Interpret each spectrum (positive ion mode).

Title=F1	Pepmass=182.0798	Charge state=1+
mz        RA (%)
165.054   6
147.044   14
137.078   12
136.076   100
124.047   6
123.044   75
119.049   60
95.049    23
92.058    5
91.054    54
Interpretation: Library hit: Tyrosine; C9H11NO3; [M+H]+; NC(Cc1ccc(O)cc1)C(=O)O. Compound class: Organic acids and derivatives > Carboxylic acids and derivatives. Retention 157 s.
Peak assignments: 91.054 = C7H7+ (C2H5NO3 lost); 95.049 = C6H7O+ (C3H5NO2 lost); 119.049 = C8H7O+ (CH5NO2 lost); 123.044 = C7H7O2+ (C2H5NO lost); 136.076 = C8H10NO+ (CH2O2 lost); 147.044 = C9H7O2+ (H2O + NH3 lost)

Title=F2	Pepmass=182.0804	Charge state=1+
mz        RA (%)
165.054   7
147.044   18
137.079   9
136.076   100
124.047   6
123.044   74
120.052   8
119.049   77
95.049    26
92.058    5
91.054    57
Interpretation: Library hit: Tyrosine; C9H11NO3; [M+H]+; NC(Cc1ccc(O)cc1)C(=O)O. Compound class: Organic acids and derivatives > Carboxylic acids and derivatives. Retention 158 s.
Peak assignments: 91.054 = C7H7+ (C2H5NO3 lost); 95.049 = C6H7O+ (C3H5NO2 lost); 119.049 = C8H7O+ (CH5NO2 lost); 123.044 = C7H7O2+ (C2H5NO lost); 136.076 = C8H10NO+ (CH2O2 lost); 147.044 = C9H7O2+ (H2O + NH3 lost)

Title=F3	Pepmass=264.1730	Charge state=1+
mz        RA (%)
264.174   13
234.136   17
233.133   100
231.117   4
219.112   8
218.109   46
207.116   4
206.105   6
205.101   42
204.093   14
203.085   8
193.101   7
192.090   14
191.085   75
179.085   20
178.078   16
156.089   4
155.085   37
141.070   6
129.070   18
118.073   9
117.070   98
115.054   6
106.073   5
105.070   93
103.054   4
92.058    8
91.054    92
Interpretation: Neutral formula C19H21N ([M+H]+); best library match Nortriptyline, SMILES CNCCC=C1c2ccccc2CCc2ccccc21. (Benzenoids > Dibenzocycloheptenes). Retention 696 s.
Peak assignments: 91.054 = C7H7+ benzyl/tropylium; 103.054 = C8H7+ (C11H15N lost); 105.070 = C8H9+ (C11H13N lost); 115.054 = C9H7+ (C10H15N lost); 117.070 = C9H9+ (C10H13N lost); 129.070 = C10H9+ (C9H13N lost); 141.070 = C11H9+ (C8H13N lost); 155.085 = C12H11+ (C7H11N lost); 178.078 = C14H10+•; 179.085 = C14H11+ (C5H11N lost); 191.085 = C15H11+ (C4H11N lost); 193.101 = C15H13+ (C4H9N lost); 204.093 = C16H12+•; 205.101 = C16H13+ (piece *C=C1c2ccccc2CCc2ccccc21); 207.116 = C16H15+ (piece *C=C1c2ccccc2CCc2ccccc21); 218.109 = C17H14+•; 233.133 = C18H17+ (CH5N lost); 264.174 = C19H22N+ precursor

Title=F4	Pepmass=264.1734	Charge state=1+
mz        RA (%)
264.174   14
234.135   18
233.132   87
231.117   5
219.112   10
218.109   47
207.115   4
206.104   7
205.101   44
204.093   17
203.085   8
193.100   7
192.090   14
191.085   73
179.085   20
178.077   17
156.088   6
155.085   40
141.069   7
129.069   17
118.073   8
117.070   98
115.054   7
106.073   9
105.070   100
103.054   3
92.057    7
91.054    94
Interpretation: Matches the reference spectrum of Nortriptyline. Formula C19H21N, ion [M+H]+, structure CNCCC=C1c2ccccc2CCc2ccccc21. Class: Benzenoids > Dibenzocycloheptenes. Retention 698 s.
Peak assignments: 91.054 = C7H7+ benzyl/tropylium; 103.054 = C8H7+ (C11H15N lost); 105.070 = C8H9+ (C11H13N lost); 115.054 = C9H7+ (C10H15N lost); 117.070 = C9H9+ (C10H13N lost); 129.069 = C10H9+ (C9H13N lost); 141.069 = C11H9+ (C8H13N lost); 155.085 = C12H11+ (C7H11N lost); 178.077 = C14H10+•; 179.085 = C14H11+ (C5H11N lost); 191.085 = C15H11+ (C4H11N lost); 193.100 = C15H13+ (C4H9N lost); 204.093 = C16H12+•; 205.101 = C16H13+ (piece *C=C1c2ccccc2CCc2ccccc21); 207.115 = C16H15+ (piece *C=C1c2ccccc2CCc2ccccc21); 218.109 = C17H14+•; 233.132 = C18H17+ (CH5N lost); 264.174 = C19H22N+ precursor

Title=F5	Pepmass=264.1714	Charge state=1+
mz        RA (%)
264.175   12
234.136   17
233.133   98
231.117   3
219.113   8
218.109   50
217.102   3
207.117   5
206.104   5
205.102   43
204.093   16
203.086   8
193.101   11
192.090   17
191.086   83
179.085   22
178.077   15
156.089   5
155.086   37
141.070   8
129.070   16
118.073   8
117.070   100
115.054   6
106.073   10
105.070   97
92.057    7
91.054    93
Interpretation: The ion is C19H22N+. Class: Dibenzocycloheptenes. Confidence 1.00. Retention 699 s.
Peak assignments: 91.054 = C7H7+ (C12H15N lost); 105.070 = C8H9+ (C11H13N lost); 115.054 = C9H7+ (C10H15N lost); 117.070 = C9H9+ (C10H13N lost); 129.070 = C10H9+ (C9H13N lost); 141.070 = C11H9+ (C8H13N lost); 155.086 = C12H11+ (C7H11N lost); 178.077 = C14H10+•; 179.085 = C14H11+ (C5H11N lost); 191.086 = C15H11+ (C4H11N lost); 193.101 = C15H13+ (C4H9N lost); 204.093 = C16H12+•; 205.102 = C16H13+ (C3H9N lost); 207.117 = C16H15+ (C3H7N lost); 218.109 = C17H14+•; 233.133 = C18H17+ (CH5N lost); 264.175 = C19H22N+ precursor

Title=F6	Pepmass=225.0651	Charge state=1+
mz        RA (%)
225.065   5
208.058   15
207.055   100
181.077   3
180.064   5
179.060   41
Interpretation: Best structure, with high confidence: phenazine-1-carboxylic acid, O=C(O)c1cccc2nc3ccccc3nc12 (C13H8N2O2, [M+H]+). Class: Diazanaphthalenes. Confidence 0.95. Retention 722 s.
Candidates for C13H8N2O2 [M+H]+, with the chance of each: 0.95 phenazine-1-carboxylic acid, O=C(O)c1cccc2nc3ccccc3nc12; 0.05 other
Peak assignments: 179.060 = C12H7N2+ (CH2O2 lost); 207.055 = C13H7N2O+ (H2O lost); 225.065 = C13H9N2O2+ precursor

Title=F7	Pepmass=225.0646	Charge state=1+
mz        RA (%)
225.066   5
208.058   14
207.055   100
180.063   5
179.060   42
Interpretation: Best structure, with high confidence: phenazine-1-carboxylic acid, O=C(O)c1cccc2nc3ccccc3nc12 (C13H8N2O2, [M+H]+). Class: Diazanaphthalenes. Confidence 0.95. Retention 723 s.
Candidates for C13H8N2O2 [M+H]+, with the chance of each: 0.95 phenazine-1-carboxylic acid, O=C(O)c1cccc2nc3ccccc3nc12; 0.05 other
Peak assignments: 179.060 = C12H7N2+ (CH2O2 lost); 207.055 = C13H7N2O+ (H2O lost); 225.066 = C13H9N2O2+ precursor

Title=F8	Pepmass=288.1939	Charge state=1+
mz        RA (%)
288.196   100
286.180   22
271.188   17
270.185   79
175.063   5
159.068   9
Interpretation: The ion is C18H26NO2+. Confidence 0.92. Retention 780 s.
Peak assignments: 159.068 = C10H9NO+•; 270.185 = C18H24NO+ (H2O lost); 288.196 = C18H26NO2+ precursor

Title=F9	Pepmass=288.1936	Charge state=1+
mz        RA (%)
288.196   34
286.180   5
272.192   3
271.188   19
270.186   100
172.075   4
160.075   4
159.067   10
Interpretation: The ion is C18H26NO2+. Class: Quinolines and derivatives. Confidence 1.00. Retention 781 s.
Peak assignments: 159.067 = C10H9NO+•; 172.075 = C11H10NO+ (C7H16O lost); 270.186 = C18H24NO+ (H2O lost); 288.196 = C18H26NO2+ precursor

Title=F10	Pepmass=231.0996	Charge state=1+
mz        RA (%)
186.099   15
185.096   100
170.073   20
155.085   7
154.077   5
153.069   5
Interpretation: Ion C14H15O3+, likely [M+H]+ of C14H14O3; structure open. Class: Naphthalenes. Confidence 0.97. Retention 781 s.
Peak assignments: 153.069 = C12H9+ (C2H6O3 lost); 155.085 = C12H11+ (C2H4O3 lost); 170.073 = C12H10O+•; 185.096 = C13H13O+ (CH2O2 lost)

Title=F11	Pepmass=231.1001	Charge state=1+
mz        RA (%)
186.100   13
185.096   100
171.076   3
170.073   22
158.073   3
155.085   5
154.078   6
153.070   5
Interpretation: Ion C14H15O3+, likely [M+H]+ of C14H14O3; structure open. Class: Naphthalenes. Confidence 0.97. Retention 782 s.
Peak assignments: 153.070 = C12H9+ (C2H6O3 lost); 155.085 = C12H11+ (C2H4O3 lost); 170.073 = C12H10O+•; 185.096 = C13H13O+ (CH2O2 lost)

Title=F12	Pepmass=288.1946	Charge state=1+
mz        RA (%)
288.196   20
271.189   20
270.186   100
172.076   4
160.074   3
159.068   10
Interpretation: The ion is C18H26NO2+. Class: Quinolines and derivatives. Confidence 1.00. Retention 783 s.
Peak assignments: 159.068 = C10H9NO+•; 270.186 = C18H24NO+ (H2O lost); 288.196 = C18H26NO2+ precursor

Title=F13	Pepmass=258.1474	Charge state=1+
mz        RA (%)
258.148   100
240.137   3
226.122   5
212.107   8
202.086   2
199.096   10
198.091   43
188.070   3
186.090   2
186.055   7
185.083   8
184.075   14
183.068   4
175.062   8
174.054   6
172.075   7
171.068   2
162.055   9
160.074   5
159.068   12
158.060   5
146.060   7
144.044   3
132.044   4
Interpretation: Formula only (level 4): C16H19NO2, [M+H]+. Retention 784 s.
Peak assignments: 132.044 = C8H6NO+ (C8H14O lost); 144.044 = C9H6NO+ (C7H14O lost); 146.060 = C9H8NO+ (C7H12O lost); 158.060 = C10H8NO+ (C6H12O lost); 159.068 = C10H9NO+•; 160.074 = C10H10NO+ (C6H10O lost); 162.055 = C9H8NO2+ (C7H12 lost); 172.075 = C11H10NO+ (C5H10O lost); 174.054 = C10H8NO2+ (C6H12 lost); 175.062 = C10H9NO2+•; 184.075 = C12H10NO+ (C4H10O lost); 185.083 = C12H11NO+•; 186.055 = C11H8NO2+ (C5H12 lost); 186.090 = C12H12NO+ (C4H8O lost); 188.070 = C11H10NO2+ (C5H10 lost); 198.091 = C13H12NO+ (C3H8O lost); 202.086 = C12H12NO2+ (C4H8 lost); 212.107 = C14H14NO+ (C2H6O lost); 226.122 = C15H16NO+ (CH4O lost); 240.137 = C16H18NO+ (H2O lost); 258.148 = C16H20NO2+ precursor

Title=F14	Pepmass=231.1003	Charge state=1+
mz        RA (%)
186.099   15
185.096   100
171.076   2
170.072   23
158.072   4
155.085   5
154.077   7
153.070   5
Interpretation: Ion C14H15O3+, likely [M+H]+ of C14H14O3; structure open. Class: Naphthalenes. Confidence 0.97. Retention 784 s.
Peak assignments: 153.070 = C12H9+ (C2H6O3 lost); 155.085 = C12H11+ (C2H4O3 lost); 170.072 = C12H10O+•; 185.096 = C13H13O+ (CH2O2 lost)

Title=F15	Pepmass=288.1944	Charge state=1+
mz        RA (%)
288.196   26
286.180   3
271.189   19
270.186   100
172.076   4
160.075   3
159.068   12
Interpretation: The ion is C18H26NO2+. Class: Quinolines and derivatives. Confidence 1.00. Retention 785 s.
Peak assignments: 159.068 = C10H9NO+•; 172.076 = C11H10NO+ (C7H16O lost); 270.186 = C18H24NO+ (H2O lost); 288.196 = C18H26NO2+ precursor

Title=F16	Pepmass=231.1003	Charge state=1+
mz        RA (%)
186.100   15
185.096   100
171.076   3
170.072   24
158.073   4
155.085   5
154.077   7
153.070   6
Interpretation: Ion C14H15O3+, likely [M+H]+ of C14H14O3; structure open. Class: Naphthalenes. Confidence 0.97. Retention 785 s.
Peak assignments: 153.070 = C12H9+ (C2H6O3 lost); 155.085 = C12H11+ (C2H4O3 lost); 170.072 = C12H10O+•; 185.096 = C13H13O+ (CH2O2 lost)

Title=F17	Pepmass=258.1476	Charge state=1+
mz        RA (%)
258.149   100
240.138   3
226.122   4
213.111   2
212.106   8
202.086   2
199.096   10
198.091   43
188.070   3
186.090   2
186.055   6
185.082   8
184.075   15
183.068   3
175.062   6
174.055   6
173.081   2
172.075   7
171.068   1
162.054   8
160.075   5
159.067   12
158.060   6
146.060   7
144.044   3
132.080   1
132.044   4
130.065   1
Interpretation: Level 4: C16H19NO2 | [M+H]+. Retention 786 s.
Peak assignments: 132.044 = C8H6NO+ (C8H14O lost); 144.044 = C9H6NO+ (C7H14O lost); 146.060 = C9H8NO+ (C7H12O lost); 158.060 = C10H8NO+ (C6H12O lost); 159.067 = C10H9NO+•; 160.075 = C10H10NO+ (C6H10O lost); 162.054 = C9H8NO2+ (C7H12 lost); 172.075 = C11H10NO+ (C5H10O lost); 174.055 = C10H8NO2+ (C6H12 lost); 175.062 = C10H9NO2+•; 184.075 = C12H10NO+ (C4H10O lost); 185.082 = C12H11NO+•; 186.055 = C11H8NO2+ (C5H12 lost); 188.070 = C11H10NO2+ (C5H10 lost); 198.091 = C13H12NO+ (C3H8O lost); 202.086 = C12H12NO2+ (C4H8 lost); 212.106 = C14H14NO+ (C2H6O lost); 226.122 = C15H16NO+ (CH4O lost); 240.138 = C16H18NO+ (H2O lost); 258.149 = C16H20NO2+ precursor

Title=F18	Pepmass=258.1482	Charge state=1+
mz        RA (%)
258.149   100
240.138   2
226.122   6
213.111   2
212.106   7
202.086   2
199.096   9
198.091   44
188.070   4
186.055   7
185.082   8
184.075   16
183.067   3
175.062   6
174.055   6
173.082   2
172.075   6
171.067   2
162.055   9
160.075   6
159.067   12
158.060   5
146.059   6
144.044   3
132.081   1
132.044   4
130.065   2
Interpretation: Formula C16H19NO2 ([M+H]+), rings plus double bonds: 8. No structure assigned. Retention 787 s.
Peak assignments: 132.044 = C8H6NO+ (C8H14O lost); 144.044 = C9H6NO+ (C7H14O lost); 146.059 = C9H8NO+ (C7H12O lost); 158.060 = C10H8NO+ (C6H12O lost); 159.067 = C10H9NO+•; 160.075 = C10H10NO+ (C6H10O lost); 162.055 = C9H8NO2+ (C7H12 lost); 172.075 = C11H10NO+ (C5H10O lost); 174.055 = C10H8NO2+ (C6H12 lost); 175.062 = C10H9NO2+•; 184.075 = C12H10NO+ (C4H10O lost); 185.082 = C12H11NO+•; 186.055 = C11H8NO2+ (C5H12 lost); 188.070 = C11H10NO2+ (C5H10 lost); 198.091 = C13H12NO+ (C3H8O lost); 202.086 = C12H12NO2+ (C4H8 lost); 212.106 = C14H14NO+ (C2H6O lost); 226.122 = C15H16NO+ (CH4O lost); 240.138 = C16H18NO+ (H2O lost); 258.149 = C16H20NO2+ precursor

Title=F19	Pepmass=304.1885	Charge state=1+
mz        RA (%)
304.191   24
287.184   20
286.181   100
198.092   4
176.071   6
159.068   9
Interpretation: Ion formula probably C18H26NO3+. Confidence 0.53. Retention 803 s.
Peak assignments: 176.071 = C10H10NO2+ (C8H16O lost); 286.181 = C18H24NO2+ (H2O lost); 304.191 = C18H26NO3+ precursor

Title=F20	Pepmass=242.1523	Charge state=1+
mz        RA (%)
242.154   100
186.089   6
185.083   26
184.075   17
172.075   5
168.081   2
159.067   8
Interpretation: Level 4: C16H20NO+. Retention 804 s.
Peak assignments: 159.067 = C10H9NO+•; 168.081 = C12H10N+ (C4H10O lost); 172.075 = C11H10NO+ (C5H10 lost); 184.075 = C12H10NO+ (C4H10 lost); 185.083 = C12H11NO+•; 242.154 = C16H20NO+ precursor

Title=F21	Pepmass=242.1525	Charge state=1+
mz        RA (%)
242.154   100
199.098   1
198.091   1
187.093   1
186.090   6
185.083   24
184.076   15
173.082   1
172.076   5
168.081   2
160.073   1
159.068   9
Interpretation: [M+H]+ of C16H19NO. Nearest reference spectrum 2-(hept-2-en-1-yl)quinolin-4(1H)-one, CCCCC=CCc1cc(=O)c2ccccc2[nH]1; the fit is partial, so an isomer is as likely. Compound class: Organoheterocyclic compounds / Quinolines and derivatives. Retention 807 s.
Peak assignments: 159.068 = C10H9NO+•; 172.076 = C11H10NO+ (C5H10 lost); 184.076 = C12H10NO+ (C4H10 lost); 185.083 = C12H11NO+•; 198.091 = C13H12NO+ (C3H8 lost); 242.154 = C16H20NO+ precursor

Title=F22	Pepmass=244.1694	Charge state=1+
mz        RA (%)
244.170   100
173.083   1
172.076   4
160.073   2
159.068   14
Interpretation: Best structure, with high confidence: HHQ, CCCCCCCc1cc(=O)c2ccccc2[nH]1 (C16H21NO, [M+H]+). Class: Quinolines and derivatives. Confidence 1.00. Retention 813 s.
Candidates for C16H21NO [M+H]+, with the chance of each: 1.00 HHQ, CCCCCCCc1cc(=O)c2ccccc2[nH]1; 0.00 other
Peak assignments: 159.068 = C10H9NO+•; 172.076 = C11H10NO+ (piece *CCc1cc(=O)c2ccccc2[nH]1); 244.170 = C16H22NO+ precursor

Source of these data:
Source: Pseudomonas aeruginosa
Acquired on: maXis
Run details: strain: PA14
Title: Pseudomonas aeruginosa pooled metabolite extracts
Keywords: Pseudomonas aeruginosa
